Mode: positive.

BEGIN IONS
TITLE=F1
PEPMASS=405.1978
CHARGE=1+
399.904 5
395.217 10
387.185 22
274.103 17 C10H16N3O6+
256.093 22 C10H14N3O5+
217.082 40 C8H13N2O5+
203.139 6 C9H19N2O3+
199.071 25 C8H11N2O4+
197.165 6 C11H21N2O+
189.123 52 C8H17N2O3+
189.087 37 C7H13N2O4+
171.076 6 C7H11N2O3+
159.076 7 C6H11N2O3+
153.065 7 C7H9N2O2+
144.065 53 C6H10NO3+
143.118 39 C7H15N2O+
141.066 8 C6H9N2O2+
136.076 5 C8H10NO+
132.102 36 C6H14NO2+
129.102 14 C6H13N2O+
129.066 6 C5H9N2O2+
127.050 7 C5H7N2O2+
126.055 31 C6H8NO2+
113.071 5 C5H9N2O+
102.055 7 C4H8NO2+
100.075 7 C5H10NO+
88.039 21 C3H6NO2+
86.096 100 C5H12N+
84.081 53 C5H10N+
84.044 31 C4H6NO+
74.060 27 C3H8NO+
72.081 7 C4H10N+
70.065 70 C4H8N+
69.070 5 C5H9+
60.045 12 C2H6NO+
56.050 9 C3H6N+
END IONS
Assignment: C16H29N4O8+; most likely C16H28N4O8 as [M+H]+. No structure assigned. Class: Polypeptides. (p = 0.99). It comes off at 3.2 min.
Possible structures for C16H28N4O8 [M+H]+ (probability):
11% CCC(C)C(NC(=O)CNC(=O)C(NC(=O)C(N)CC(=O)O)C(C)O)C(=O)O (in silico)
89% other

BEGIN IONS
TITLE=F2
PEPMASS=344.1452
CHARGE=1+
233.113 6 C9H17N2O5+
227.066 9 C9H11N2O5+
199.071 7 C8H11N2O4+
181.061 11 C8H9N2O3+
139.050 5 C6H7N2O2+
118.086 56 C5H12NO2+
88.039 13 C3H6NO2+
86.096 6 C5H12N+
84.081 6 C5H10N+
84.044 28 C4H6NO+
72.081 100 C4H10N+
70.065 10 C4H8N+
55.054 8 C4H7+
END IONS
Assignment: C14H22N3O7+; most likely C14H21N3O7 as [M+H]+. No structure assigned. Class: Carboxylic acids and derivatives. (p = 0.94). It comes off at 3.2 min.
Possible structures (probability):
17% CC(C)C(NC(=O)C(CC(=O)O)NC(=O)C1CCC(=O)N1)C(=O)O as [M+H]+ (in silico)
4% Glu-Asp-Val, CC(C)C(NC(=O)C(CC(=O)O)NC(=O)C(N)CCC(=O)O)C(=O)O as [M+H-H2O]+
79% other

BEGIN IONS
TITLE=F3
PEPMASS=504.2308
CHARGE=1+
373.136 32 C14H21N4O8+
356.108 10 C14H18N3O8+
261.144 16 C11H21N2O5+
244.092 57 C9H14N3O5+
243.133 39 C11H19N2O4+
242.150 8 C11H20N3O3+
234.109 11 C8H16N3O5+
227.067 16 C9H11N2O5+
226.082 8 C9H12N3O4+
217.081 8 C8H13N2O5+
213.123 10 C10H17N2O3+
209.055 9 C9H9N2O4+
197.129 21 C10H17N2O2+
181.061 10 C8H9N2O3+
143.118 9 C7H15N2O+
133.061 69 C4H9N2O3+
132.102 21 C6H14NO2+
129.102 17 C6H13N2O+
129.066 16 C5H9N2O2+
120.081 8 C8H10N+
115.050 11 C4H7N2O2+
110.071 11 C5H8N3+
102.055 25 C4H8NO2+
101.071 19 C4H9N2O+
98.060 8 C5H8NO+
98.024 20 C4H4NO2+
88.039 69 C3H6NO2+
86.096 77 C5H12N+
84.081 29 C5H10N+
84.044 100 C4H6NO+
83.060 8 C4H7N2+
74.060 8 C3H8NO+
72.081 32 C4H10N+
70.065 58 C4H8N+
70.029 9 C3H4NO+
56.050 10 C3H6N+
END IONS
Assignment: C20H34N5O10+; most likely C20H33N5O10 as [M+H]+. No structure assigned. (p = 0.99). It comes off at 3.2 min.

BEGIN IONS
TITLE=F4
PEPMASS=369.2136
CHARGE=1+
369.212 8 C17H29N4O5+ precursor
252.134 5 C12H18N3O3+
215.139 10 C10H19N2O3+
155.081 39 C7H11N2O2+
127.087 57 C6H11N2O+
70.065 100 C4H8N+
END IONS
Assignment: C17H29N4O5+; most likely C17H28N4O5 as [M+H]+. No structure assigned. Class: Polypeptides. (p = 1.00). It comes off at 3.3 min.
Possible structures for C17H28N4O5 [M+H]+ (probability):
22% CC(C)C(NC(=O)C1CCCN1C(=O)C1CCCN1C(=O)CN)C(=O)O (in silico)
78% other

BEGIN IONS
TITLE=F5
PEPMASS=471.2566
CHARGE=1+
257.124 11 C10H17N4O4+
229.130 9 C9H17N4O3+
215.139 87 C10H19N2O3+
186.087 17 C7H12N3O3+
155.081 7 C7H11N2O2+
141.066 6 C6H9N2O2+
129.066 25 C5H9N2O2+
127.087 7 C6H11N2O+
101.071 17 C4H9N2O+
70.065 100 C4H8N+
END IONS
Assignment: Composition C20H35N6O7+; not identified further. Class: Polypeptides. (p = 0.96). It comes off at 3.3 min.

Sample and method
Species: Homo sapiens
Instrument: Q Exactive
This injection: clinical group: cystic fibrosis; treatment: before Trikafta
Data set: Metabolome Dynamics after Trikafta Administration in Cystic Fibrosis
